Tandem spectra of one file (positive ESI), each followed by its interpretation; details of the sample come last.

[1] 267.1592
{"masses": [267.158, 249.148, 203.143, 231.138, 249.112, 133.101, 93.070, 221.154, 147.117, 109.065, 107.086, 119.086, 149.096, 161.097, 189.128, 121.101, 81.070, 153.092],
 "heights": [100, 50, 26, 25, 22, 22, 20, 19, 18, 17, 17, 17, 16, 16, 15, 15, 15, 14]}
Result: No confident match or formula. RT = 5.9 min

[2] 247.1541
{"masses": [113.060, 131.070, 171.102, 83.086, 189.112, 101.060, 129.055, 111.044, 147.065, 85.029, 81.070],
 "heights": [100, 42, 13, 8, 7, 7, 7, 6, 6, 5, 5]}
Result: C12H23O5+; most likely C12H22O5 as [M+H]+. No structure assigned. Estimated probability 0.89. RT = 5.8 min.
Assigned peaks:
  81.070 C6H9+
  83.086 C6H11+
  85.029 C4H5O2+
  101.060 C5H9O2+
  111.044 C6H7O2+
  113.060 C6H9O2+
  129.055 C6H9O3+
  131.070 C6H11O3+
  147.065 C6H11O4+
  171.102 C9H15O3+ (C3H8O2 lost)
  189.112 C9H17O4+ (C3H6O lost)

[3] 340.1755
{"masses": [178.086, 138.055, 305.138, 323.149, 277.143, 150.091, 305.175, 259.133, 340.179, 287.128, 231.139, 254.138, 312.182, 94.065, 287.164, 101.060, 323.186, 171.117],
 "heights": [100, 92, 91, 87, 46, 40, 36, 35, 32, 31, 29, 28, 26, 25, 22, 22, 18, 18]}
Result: The ion is C17H26NO6+. Estimated probability 1.00. RT = 5.8 min.
Assigned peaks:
  101.060 C5H9O2+
  150.091 C9H12NO+
  171.117 C13H15+
  178.086 C10H12NO2+
  231.139 C15H19O2+
  259.133 C16H19O3+ (CH7NO3 lost)
  277.143 C16H21O4+ (CH5NO2 lost)
  287.128 C17H19O4+ (2 H2O + NH3 lost)
  305.138 C17H21O5+ (H2O + NH3 lost)
  323.149 C17H23O6+ (NH3 lost)
  340.179 C17H26NO6+ (precursor)

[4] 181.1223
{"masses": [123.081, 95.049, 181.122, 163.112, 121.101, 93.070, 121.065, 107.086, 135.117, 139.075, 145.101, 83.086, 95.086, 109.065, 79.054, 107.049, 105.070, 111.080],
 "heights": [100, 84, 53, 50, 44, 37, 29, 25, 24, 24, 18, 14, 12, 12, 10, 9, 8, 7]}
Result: The ion is C11H17O2+. Estimated probability 0.99. RT = 5.9 min.
Assigned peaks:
  79.054 C6H7+
  83.086 C6H11+ (C5H6O2 lost)
  93.070 C7H9+ (C4H8O2 lost)
  95.049 C6H7O+ (C5H10O lost)
  95.086 C7H11+ (C4H6O2 lost)
  105.070 C8H9+ (C3H8O2 lost)
  107.049 C7H7O+ (C4H10O lost)
  107.086 C8H11+ (C3H6O2 lost)
  109.065 C7H9O+ (C4H8O lost)
  111.080 C7H11O+ (C4H6O lost)
  121.065 C8H9O+ (C3H8O lost)
  121.101 C9H13+ (C2H4O2 lost)
  123.081 C8H11O+ (C3H6O lost)
  135.117 C10H15+ (CH2O2 lost)
  139.075 C8H11O2+ (C3H6 lost)
  145.101 C11H13+ (2 H2O lost)
  163.112 C11H15O+ (H2O lost)
  181.122 C11H17O2+ (precursor)

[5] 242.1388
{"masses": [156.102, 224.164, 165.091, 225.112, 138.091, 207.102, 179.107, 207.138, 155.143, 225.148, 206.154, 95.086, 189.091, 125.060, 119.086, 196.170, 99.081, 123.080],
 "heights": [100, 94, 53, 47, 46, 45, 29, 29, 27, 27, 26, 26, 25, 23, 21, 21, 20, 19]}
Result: The ion is C12H20NO4+. Estimated probability 1.00. RT = 5.8 min.
Assigned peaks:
  95.086 C7H11+
  99.081 C6H11O+
  119.086 C9H11+
  123.080 C8H11O+
  125.060 C7H9O2+
  155.143 C10H19O+ (C2HNO3 lost)
  156.102 C8H14NO2+ (C4H6O2 lost)
  165.091 C10H13O2+ (C2H7NO2 lost)
  179.107 C11H15O2+ (CH5NO2 lost)
  189.091 C12H13O2+ (2 H2O + NH3 lost)
  207.102 C12H15O3+ (H2O + NH3 lost)
  225.112 C12H17O4+ (NH3 lost)

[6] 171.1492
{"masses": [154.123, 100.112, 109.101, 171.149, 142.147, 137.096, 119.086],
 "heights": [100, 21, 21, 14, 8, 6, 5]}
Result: C9H19N2O+; most likely C9H18N2O as [M+H]+. No structure assigned. Estimated probability 0.73. RT = 5.9 min.
Chance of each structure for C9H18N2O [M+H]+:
  2-[1-(aminomethyl)cyclohexyl]acetamide, NCC1(CC(N)=O)CCCCC1 (0.18)
  7-(3-aminopropyl)azepan-2-one, NCCCC1CCCCC(=O)N1 (0.03)
  other (0.79)
Assigned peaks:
  100.112 C6H14N+ (C3H5NO lost)
  109.101 C8H13+ (CH6N2O lost)
  154.123 C9H16NO+ (NH3 lost)
  171.149 C9H19N2O+ (precursor)

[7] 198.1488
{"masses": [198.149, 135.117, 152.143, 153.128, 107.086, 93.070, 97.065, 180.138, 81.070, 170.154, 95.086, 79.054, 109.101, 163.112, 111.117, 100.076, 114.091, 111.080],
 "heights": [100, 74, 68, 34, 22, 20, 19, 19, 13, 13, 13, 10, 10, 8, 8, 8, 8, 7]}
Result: The ion is C11H20NO2+. Estimated probability 1.00. RT = 5.9 min.
Assigned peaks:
  79.054 C6H7+
  81.070 C6H9+
  93.070 C7H9+
  95.086 C7H11+
  97.065 C6H9O+
  100.076 C5H10NO+ (C6H10O lost)
  107.086 C8H11+ (C3H9NO2 lost)
  109.101 C8H13+ (C3H7NO2 lost)
  111.080 C7H11O+ (C4H9NO lost)
  111.117 C8H15+ (C3H5NO2 lost)
  114.091 C6H12NO+ (C5H8O lost)
  135.117 C10H15+ (CH5NO2 lost)
  152.143 C10H18N+ (CH2O2 lost)
  153.128 C10H17O+ (CH3NO lost)
  163.112 C11H15O+ (H2O + NH3 lost)
  170.154 C10H20NO+ (CO lost)
  180.138 C11H18NO+ (H2O lost)
  198.149 C11H20NO2+ (precursor)

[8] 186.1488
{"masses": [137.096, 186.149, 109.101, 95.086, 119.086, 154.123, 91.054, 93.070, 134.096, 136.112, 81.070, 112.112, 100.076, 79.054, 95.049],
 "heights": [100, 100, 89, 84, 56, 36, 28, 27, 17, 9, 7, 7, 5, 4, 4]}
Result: Level 3: related to the [M+H]+ ion of gabapentin, NCC1(CC(=O)O)CCCCC1, with +CH2 (+14.0157 Da). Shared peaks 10, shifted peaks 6. Likely C10H19NO2, observed as [M+H]+. The formula is firmer than the structure. RT = 5.9 min.
Assigned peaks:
  79.054 C6H7+
  81.070 C6H9+
  91.054 C7H7+ (C3H13NO2 lost)
  93.070 C7H9+ (C3H11NO2 lost)
  95.086 C7H11+ (C3H9NO2 lost)
  109.101 C8H13+ (C2H7NO2 lost)
  112.112 C7H14N+ (C3H6O2 lost)
  119.086 C9H11+ (CH9NO2 lost)
  136.112 C9H14N+ (CH6O2 lost)
  137.096 C9H13O+ (CH7NO lost)
  154.123 C9H16NO+ (CH4O lost)
  186.149 C10H20NO2+ (precursor)

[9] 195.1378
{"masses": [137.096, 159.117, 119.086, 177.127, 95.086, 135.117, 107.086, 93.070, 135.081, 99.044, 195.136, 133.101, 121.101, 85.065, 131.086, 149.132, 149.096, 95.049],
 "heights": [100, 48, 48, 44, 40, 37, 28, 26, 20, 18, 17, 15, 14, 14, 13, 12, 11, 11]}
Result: The ion is C12H19O2+. Estimated probability 1.00. RT = 5.9 min.
Assigned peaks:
  85.065 C5H9O+
  93.070 C7H9+
  95.049 C6H7O+
  95.086 C7H11+
  99.044 C5H7O2+ (C7H12 lost)
  107.086 C8H11+ (C4H8O2 lost)
  119.086 C9H11+ (C3H8O2 lost)
  121.101 C9H13+ (C3H6O2 lost)
  131.086 C10H11+ (C2H8O2 lost)
  133.101 C10H13+ (C2H6O2 lost)
  135.081 C9H11O+ (C3H8O lost)
  135.117 C10H15+ (C2H4O2 lost)
  137.096 C9H13O+ (C3H6O lost)
  149.096 C10H13O+ (C2H6O lost)
  149.132 C11H17+ (CH2O2 lost)
  159.117 C12H15+ (2 H2O lost)
  177.127 C12H17O+ (H2O lost)
  195.136 C12H19O2+ (precursor)

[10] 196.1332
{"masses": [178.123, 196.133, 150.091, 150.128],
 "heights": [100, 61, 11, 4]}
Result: The ion is C11H18NO2+. Estimated probability 1.00. RT = 6.1 min.
Assigned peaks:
  150.091 C9H12NO+ (C2H6O lost)
  150.128 C10H16N+ (CH2O2 lost)
  178.123 C11H16NO+ (H2O lost)
  196.133 C11H18NO2+ (precursor)

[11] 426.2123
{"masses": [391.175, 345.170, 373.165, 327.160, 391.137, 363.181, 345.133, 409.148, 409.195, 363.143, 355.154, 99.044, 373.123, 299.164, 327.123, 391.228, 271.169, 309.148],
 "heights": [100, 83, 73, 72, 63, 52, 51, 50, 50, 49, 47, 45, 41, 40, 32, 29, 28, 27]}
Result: C21H32NO8+; most likely C21H28O8 as [M+NH4]+. No structure assigned. Estimated probability 0.93. RT = 5.8 min.
Assigned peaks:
  99.044 C5H7O2+
  271.169 C18H23O2+
  299.164 C19H23O3+
  309.148 C20H21O3+
  327.123 C19H19O5+ (C2H13NO3 lost)
  327.160 C20H23O4+ (CH9NO4 lost)
  345.133 C19H21O6+ (C2H11NO2 lost)
  345.170 C20H25O5+ (CH7NO3 lost)
  355.154 C21H23O5+ (H9NO3 lost)
  363.181 C20H27O6+ (CH5NO2 lost)
  373.165 C21H25O6+ (2 H2O + NH3 lost)
  391.175 C21H27O7+ (H2O + NH3 lost)

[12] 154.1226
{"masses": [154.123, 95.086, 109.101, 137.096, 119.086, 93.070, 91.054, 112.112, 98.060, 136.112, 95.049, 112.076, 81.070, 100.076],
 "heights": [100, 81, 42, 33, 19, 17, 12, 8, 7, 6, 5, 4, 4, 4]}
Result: The ion is C9H16NO+. Estimated probability 1.00. RT = 5.9 min.
Assigned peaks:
  81.070 C6H9+ (C3H7NO lost)
  91.054 C7H7+ (C2H9NO lost)
  93.070 C7H9+ (C2H7NO lost)
  95.049 C6H7O+ (C3H9N lost)
  95.086 C7H11+ (C2H5NO lost)
  98.060 C5H8NO+ (C4H8 lost)
  100.076 C5H10NO+ (C4H6 lost)
  109.101 C8H13+ (CH3NO lost)
  112.076 C6H10NO+ (C3H6 lost)
  112.112 C7H14N+ (C2H2O lost)
  119.086 C9H11+ (H2O + NH3 lost)
  136.112 C9H14N+ (H2O lost)
  137.096 C9H13O+ (NH3 lost)
  154.123 C9H16NO+ (precursor)

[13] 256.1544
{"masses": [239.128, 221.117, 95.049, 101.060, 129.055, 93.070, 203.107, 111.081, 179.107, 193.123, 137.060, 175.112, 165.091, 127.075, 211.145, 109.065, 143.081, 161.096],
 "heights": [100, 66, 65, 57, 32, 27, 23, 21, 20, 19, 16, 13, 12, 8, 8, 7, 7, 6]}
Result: C13H22NO4+; most likely C13H18O4 as [M+NH4]+. No structure assigned. Estimated probability 0.96. RT = 6.0 min.
Assigned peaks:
  93.070 C7H9+
  95.049 C6H7O+
  101.060 C5H9O2+
  109.065 C7H9O+
  111.081 C7H11O+
  127.075 C7H11O2+
  129.055 C6H9O3+
  137.060 C8H9O2+
  161.096 C11H13O+ (C2H9NO3 lost)
  165.091 C10H13O2+ (C3H9NO2 lost)
  175.112 C12H15O+ (CH7NO3 lost)
  179.107 C11H15O2+ (C2H7NO2 lost)
  193.123 C12H17O2+ (CH5NO2 lost)
  203.107 C13H15O2+ (2 H2O + NH3 lost)
  221.117 C13H17O3+ (H2O + NH3 lost)
  239.128 C13H19O4+ (NH3 lost)

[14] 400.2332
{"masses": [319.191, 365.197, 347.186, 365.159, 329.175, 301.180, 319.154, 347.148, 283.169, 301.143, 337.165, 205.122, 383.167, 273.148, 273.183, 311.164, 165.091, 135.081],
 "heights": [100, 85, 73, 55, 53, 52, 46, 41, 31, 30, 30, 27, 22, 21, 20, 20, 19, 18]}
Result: C20H34NO7+; most likely C20H30O7 as [M+NH4]+. No structure assigned. Estimated probability 0.90. RT = 6.1 min.
Assigned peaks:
  135.081 C9H11O+
  165.091 C10H13O2+
  205.122 C13H17O2+
  273.148 C17H21O3+
  283.169 C19H23O2+
  301.143 C18H21O4+ (C2H13NO3 lost)
  301.180 C19H25O3+ (CH9NO4 lost)
  311.164 C20H23O3+ (H11NO4 lost)
  319.154 C18H23O5+ (C2H11NO2 lost)
  319.191 C19H27O4+ (CH7NO3 lost)
  329.175 C20H25O4+ (H9NO3 lost)
  337.165 C18H25O6+ (C2H9NO lost)
  347.186 C20H27O5+ (2 H2O + NH3 lost)
  365.197 C20H29O6+ (H2O + NH3 lost)

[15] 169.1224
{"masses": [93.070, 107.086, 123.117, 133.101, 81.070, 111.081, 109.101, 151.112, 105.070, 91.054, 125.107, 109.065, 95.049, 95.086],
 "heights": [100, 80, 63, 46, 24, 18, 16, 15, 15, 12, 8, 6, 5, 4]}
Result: C10H17O2+; most likely C10H16O2 as [M+H]+. No structure assigned. Class: Lactones. Estimated probability 0.98. RT = 6.1 min.
Assigned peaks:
  81.070 C6H9+ (C4H8O2 lost)
  91.054 C7H7+ (C3H10O2 lost)
  93.070 C7H9+ (C3H8O2 lost)
  95.049 C6H7O+ (C4H10O lost)
  95.086 C7H11+ (C3H6O2 lost)
  105.070 C8H9+ (C2H8O2 lost)
  107.086 C8H11+ (C2H6O2 lost)
  109.065 C7H9O+ (C3H8O lost)
  109.101 C8H13+ (C2H4O2 lost)
  111.081 C7H11O+ (C3H6O lost)
  123.117 C9H15+ (CH2O2 lost)
  133.101 C10H13+ (2 H2O lost)
  151.112 C10H15O+ (H2O lost)

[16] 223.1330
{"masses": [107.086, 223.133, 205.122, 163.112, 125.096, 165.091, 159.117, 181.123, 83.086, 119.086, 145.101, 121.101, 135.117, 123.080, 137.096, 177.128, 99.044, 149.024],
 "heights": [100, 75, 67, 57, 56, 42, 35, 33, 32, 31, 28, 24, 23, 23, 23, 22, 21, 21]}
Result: The ion is C13H19O3+. Estimated probability 1.00. RT = 5.7 min.
Assigned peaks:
  83.086 C6H11+
  99.044 C5H7O2+
  107.086 C8H11+
  119.086 C9H11+
  121.101 C9H13+
  123.080 C8H11O+
  125.096 C8H13O+ (C5H6O2 lost)
  135.117 C10H15+ (C3H4O3 lost)
  137.096 C9H13O+ (C4H6O2 lost)
  145.101 C11H13+ (C2H6O3 lost)
  159.117 C12H15+ (CH2O2 + H2O lost)
  163.112 C11H15O+ (C2H4O2 lost)
  165.091 C10H13O2+ (C3H6O lost)
  177.128 C12H17O+ (CH2O2 lost)
  181.123 C11H17O2+ (C2H2O lost)
  205.122 C13H17O2+ (H2O lost)
  223.133 C13H19O3+ (precursor)

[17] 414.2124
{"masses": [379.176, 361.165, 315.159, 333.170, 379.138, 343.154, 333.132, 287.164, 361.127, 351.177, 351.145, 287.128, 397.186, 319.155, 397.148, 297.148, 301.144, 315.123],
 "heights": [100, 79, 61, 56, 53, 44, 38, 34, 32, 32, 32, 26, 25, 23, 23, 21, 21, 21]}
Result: C20H32NO8+; most likely C20H28O8 as [M+NH4]+. No structure assigned. Estimated probability 0.94. RT = 5.8 min.
Assigned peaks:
  287.128 C17H19O4+
  287.164 C18H23O3+
  297.148 C19H21O3+
  301.144 C18H21O4+
  315.123 C18H19O5+ (C2H13NO3 lost)
  315.159 C19H23O4+ (CH9NO4 lost)
  319.155 C18H23O5+ (C2H9NO3 lost)
  333.170 C19H25O5+ (CH7NO3 lost)
  343.154 C20H23O5+ (H9NO3 lost)
  351.145 C18H23O7+ (C2H9NO lost)
  361.165 C20H25O6+ (2 H2O + NH3 lost)
  379.176 C20H27O7+ (H2O + NH3 lost)
  397.186 C20H29O8+ (NH3 lost)

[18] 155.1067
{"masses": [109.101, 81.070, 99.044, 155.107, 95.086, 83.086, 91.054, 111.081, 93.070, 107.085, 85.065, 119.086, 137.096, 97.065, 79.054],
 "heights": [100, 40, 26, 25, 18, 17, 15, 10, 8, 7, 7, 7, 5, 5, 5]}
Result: The ion is C9H15O2+. Estimated probability 1.00. RT = 5.9 min.
Assigned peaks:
  79.054 C6H7+ (C3H8O2 lost)
  81.070 C6H9+ (C3H6O2 lost)
  83.086 C6H11+ (C3H4O2 lost)
  85.065 C5H9O+ (C4H6O lost)
  91.054 C7H7+ (C2H8O2 lost)
  93.070 C7H9+ (C2H6O2 lost)
  95.086 C7H11+ (C2H4O2 lost)
  97.065 C6H9O+ (C3H6O lost)
  99.044 C5H7O2+ (C4H8 lost)
  107.085 C8H11+ (CH4O2 lost)
  109.101 C8H13+ (CH2O2 lost)
  111.081 C7H11O+ (C2H4O lost)
  119.086 C9H11+ (2 H2O lost)
  137.096 C9H13O+ (H2O lost)
  155.107 C9H15O2+ (precursor)

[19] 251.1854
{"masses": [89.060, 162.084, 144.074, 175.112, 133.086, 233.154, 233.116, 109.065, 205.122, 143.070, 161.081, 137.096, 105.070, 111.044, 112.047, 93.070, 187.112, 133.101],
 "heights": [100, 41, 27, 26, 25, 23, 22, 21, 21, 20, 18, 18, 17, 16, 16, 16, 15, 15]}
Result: C12H27O5+; most likely C12H26O5 as [M+H]+. No structure assigned. Class: Organooxygen compounds. Estimated probability 0.94. RT = 5.8 min.
Assigned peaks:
  89.060 C4H9O2+
  93.070 C7H9+
  105.070 C8H9+
  109.065 C7H9O+
  111.044 C6H7O2+
  133.086 C6H13O3+
  133.101 C10H13+
  137.096 C9H13O+

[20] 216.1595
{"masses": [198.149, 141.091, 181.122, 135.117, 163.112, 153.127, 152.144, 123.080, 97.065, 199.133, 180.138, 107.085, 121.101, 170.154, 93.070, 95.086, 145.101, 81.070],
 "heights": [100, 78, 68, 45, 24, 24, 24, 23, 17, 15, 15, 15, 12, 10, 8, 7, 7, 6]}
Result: C11H22NO3+; most likely C11H21NO3 as [M+H]+. No structure assigned. Estimated probability 0.96. RT = 5.9 min.
Chance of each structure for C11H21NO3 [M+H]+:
  11-amino-11-oxoundecanoic acid, NC(=O)CCCCCCCCCC(=O)O (in silico) (0.19)
  11-amino-2-oxoundecanoic acid, NCCCCCCCCCC(=O)C(=O)O (0.03)
  other (0.78)
Assigned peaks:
  81.070 C6H9+
  93.070 C7H9+
  95.086 C7H11+
  97.065 C6H9O+
  107.085 C8H11+
  121.101 C9H13+ (C2H9NO3 lost)
  123.080 C8H11O+ (C3H11NO2 lost)
  135.117 C10H15+ (CH7NO3 lost)
  141.091 C8H13O2+ (C3H9NO lost)
  145.101 C11H13+ (H9NO3 lost)
  152.144 C10H18N+ (CH2O2 + H2O lost)
  153.127 C10H17O+ (CH5NO2 lost)
  163.112 C11H15O+ (2 H2O + NH3 lost)
  170.154 C10H20NO+ (CH2O2 lost)
  180.138 C11H18NO+ (2 H2O lost)
  181.122 C11H17O2+ (H2O + NH3 lost)
  198.149 C11H20NO2+ (H2O lost)
  199.133 C11H19O3+ (NH3 lost)

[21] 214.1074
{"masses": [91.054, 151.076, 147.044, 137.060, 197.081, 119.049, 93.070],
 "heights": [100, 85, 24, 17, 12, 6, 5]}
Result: The ion is C10H16NO4+. Estimated probability 1.00. RT = 5.8 min.
Assigned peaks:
  91.054 C7H7+
  93.070 C7H9+
  119.049 C8H7O+ (C2H9NO3 lost)
  137.060 C8H9O2+ (C2H7NO2 lost)
  147.044 C9H7O2+ (CH9NO2 lost)
  151.076 C9H11O2+ (CH5NO2 lost)
  197.081 C10H13O4+ (NH3 lost)

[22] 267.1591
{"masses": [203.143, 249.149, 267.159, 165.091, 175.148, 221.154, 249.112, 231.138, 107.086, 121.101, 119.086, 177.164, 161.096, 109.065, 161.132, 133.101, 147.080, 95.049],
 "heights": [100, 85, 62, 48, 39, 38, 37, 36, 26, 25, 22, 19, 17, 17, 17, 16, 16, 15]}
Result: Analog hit: parthenolide | C=C1C(=O)OC2C1CCC(C)=CCCC1(C)OC21 | [M+H]+ | delta +18.0106 | +H2O. (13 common, 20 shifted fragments) Ion formula C15H23O4+. Treat the relationship as a lead only. RT = 6.1 min.
Assigned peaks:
  107.086 C8H11+
  109.065 C7H9O+
  119.086 C9H11+
  121.101 C9H13+
  133.101 C10H13+
  147.080 C10H11O+
  161.096 C11H13O+
  161.132 C12H17+
  165.091 C10H13O2+
  175.148 C13H19+ (C2H4O4 lost)
  203.143 C14H19O+ (CH2O2 + H2O lost)
  221.154 C14H21O2+ (CH2O2 lost)
  231.138 C15H19O2+ (2 H2O lost)
  249.149 C15H21O3+ (H2O lost)
  267.159 C15H23O4+ (precursor)

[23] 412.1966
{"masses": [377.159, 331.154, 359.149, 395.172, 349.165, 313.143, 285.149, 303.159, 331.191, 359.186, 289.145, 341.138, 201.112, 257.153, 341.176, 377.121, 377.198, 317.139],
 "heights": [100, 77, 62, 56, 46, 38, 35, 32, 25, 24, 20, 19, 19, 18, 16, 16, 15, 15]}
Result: C20H30NO8+; most likely C20H26O8 as [M+NH4]+. No structure assigned. Estimated probability 0.97. RT = 5.8 min.
Assigned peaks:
  201.112 C10H17O4+
  257.153 C17H21O2+
  285.149 C18H21O3+
  289.145 C17H21O4+
  303.159 C18H23O4+
  313.143 C19H21O4+ (CH9NO4 lost)
  317.139 C18H21O5+ (C2H9NO3 lost)
  331.154 C19H23O5+ (CH7NO3 lost)
  341.138 C20H21O5+ (H9NO3 lost)
  349.165 C19H25O6+ (CH5NO2 lost)
  359.149 C20H23O6+ (2 H2O + NH3 lost)
  377.159 C20H25O7+ (H2O + NH3 lost)

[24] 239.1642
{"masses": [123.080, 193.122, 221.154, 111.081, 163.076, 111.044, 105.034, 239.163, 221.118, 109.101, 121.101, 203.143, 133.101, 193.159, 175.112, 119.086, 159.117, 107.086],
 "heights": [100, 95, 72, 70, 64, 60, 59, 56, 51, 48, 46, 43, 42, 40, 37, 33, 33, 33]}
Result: The ion is C14H23O3+. Estimated probability 1.00. RT = 6.1 min.
Assigned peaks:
  105.034 C7H5O+
  107.086 C8H11+
  109.101 C8H13+
  111.044 C6H7O2+
  111.081 C7H11O+
  119.086 C9H11+
  121.101 C9H13+
  123.080 C8H11O+
  133.101 C10H13+
  159.117 C12H15+ (C2H8O3 lost)
  175.112 C12H15O+ (C2H8O2 lost)
  193.122 C12H17O2+ (C2H6O lost)
  193.159 C13H21O+ (CH2O2 lost)
  203.143 C14H19O+ (2 H2O lost)
  221.154 C14H21O2+ (H2O lost)
  239.163 C14H23O3+ (precursor)

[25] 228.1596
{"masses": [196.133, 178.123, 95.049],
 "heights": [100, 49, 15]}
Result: The ion is C12H22NO3+. Estimated probability 1.00. RT = 6.1 min.
Assigned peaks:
  95.049 C6H7O+
  178.123 C11H16NO+ (CH6O2 lost)
  196.133 C11H18NO2+ (CH4O lost)

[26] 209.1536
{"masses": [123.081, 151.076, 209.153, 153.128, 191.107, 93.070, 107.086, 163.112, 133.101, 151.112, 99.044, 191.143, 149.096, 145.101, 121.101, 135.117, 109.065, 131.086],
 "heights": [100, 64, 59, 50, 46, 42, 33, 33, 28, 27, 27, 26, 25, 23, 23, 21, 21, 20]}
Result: The ion is C13H21O2+. Estimated probability 1.00. RT = 5.9 min.
Assigned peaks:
  93.070 C7H9+
  99.044 C5H7O2+
  107.086 C8H11+
  109.065 C7H9O+
  121.101 C9H13+ (C4H8O2 lost)
  123.081 C8H11O+ (C5H10O lost)
  131.086 C10H11+ (C3H10O2 lost)
  133.101 C10H13+ (C3H8O2 lost)
  135.117 C10H15+ (C3H6O2 lost)
  145.101 C11H13+ (C2H8O2 lost)
  149.096 C10H13O+ (C3H8O lost)
  151.076 C9H11O2+ (C4H10 lost)
  151.112 C10H15O+ (C3H6O lost)
  153.128 C10H17O+ (C3H4O lost)
  163.112 C11H15O+ (C2H6O lost)
  191.143 C13H19O+ (H2O lost)
  209.153 C13H21O2+ (precursor)

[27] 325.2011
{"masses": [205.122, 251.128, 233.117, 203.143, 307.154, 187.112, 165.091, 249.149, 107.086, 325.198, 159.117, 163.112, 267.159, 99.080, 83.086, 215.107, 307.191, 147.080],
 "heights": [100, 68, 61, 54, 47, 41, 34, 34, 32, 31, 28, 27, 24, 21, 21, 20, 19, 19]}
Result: The ion is C18H29O5+. Estimated probability 0.99. RT = 5.8 min.
Assigned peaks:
  83.086 C6H11+
  99.080 C6H11O+
  107.086 C8H11+
  147.080 C10H11O+
  159.117 C12H15+
  163.112 C11H15O+
  165.091 C10H13O2+
  203.143 C14H19O+
  205.122 C13H17O2+
  249.149 C15H21O3+ (C3H8O2 lost)
  251.128 C14H19O4+ (C4H10O lost)
  267.159 C15H23O4+ (C3H6O lost)
  307.191 C18H27O4+ (H2O lost)
  325.198 C18H29O5+ (precursor)

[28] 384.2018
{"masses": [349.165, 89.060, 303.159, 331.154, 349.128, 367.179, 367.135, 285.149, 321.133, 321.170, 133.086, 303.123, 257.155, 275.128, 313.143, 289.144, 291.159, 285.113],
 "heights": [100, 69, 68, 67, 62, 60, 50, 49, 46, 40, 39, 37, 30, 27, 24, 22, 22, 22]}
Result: C19H30NO7+; most likely C19H26O7 as [M+NH4]+. No structure assigned. Estimated probability 0.96. RT = 5.8 min.
Assigned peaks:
  89.060 C4H9O2+
  133.086 C6H13O3+
  257.155 C17H21O2+
  275.128 C16H19O4+
  285.113 C17H17O4+ (C2H13NO3 lost)
  285.149 C18H21O3+ (CH9NO4 lost)
  289.144 C17H21O4+ (C2H9NO3 lost)
  291.159 C17H23O4+ (C2H7NO3 lost)
  303.123 C17H19O5+ (C2H11NO2 lost)
  303.159 C18H23O4+ (CH7NO3 lost)
  313.143 C19H21O4+ (H9NO3 lost)
  321.133 C17H21O6+ (C2H9NO lost)
  321.170 C18H25O5+ (CH5NO2 lost)
  331.154 C19H23O5+ (2 H2O + NH3 lost)
  349.165 C19H25O6+ (H2O + NH3 lost)

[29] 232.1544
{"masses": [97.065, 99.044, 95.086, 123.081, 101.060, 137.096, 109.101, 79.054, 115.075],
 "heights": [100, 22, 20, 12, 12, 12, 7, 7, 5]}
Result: The ion is C11H22NO4+. Estimated probability 1.00. RT = 6.0 min.
Assigned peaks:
  79.054 C6H7+
  95.086 C7H11+
  97.065 C6H9O+
  99.044 C5H7O2+
  101.060 C5H9O2+
  109.101 C8H13+
  115.075 C6H11O2+
  123.081 C8H11O+
  137.096 C9H13O+ (C2H9NO3 lost)

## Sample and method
Source given for the study: environmental samples
Instrument: Q Exactive
Setting: coral reef
Material: reef water dissolved organic matter
Project: Moorea2021 Diel PearlJam Recharge
MassIVE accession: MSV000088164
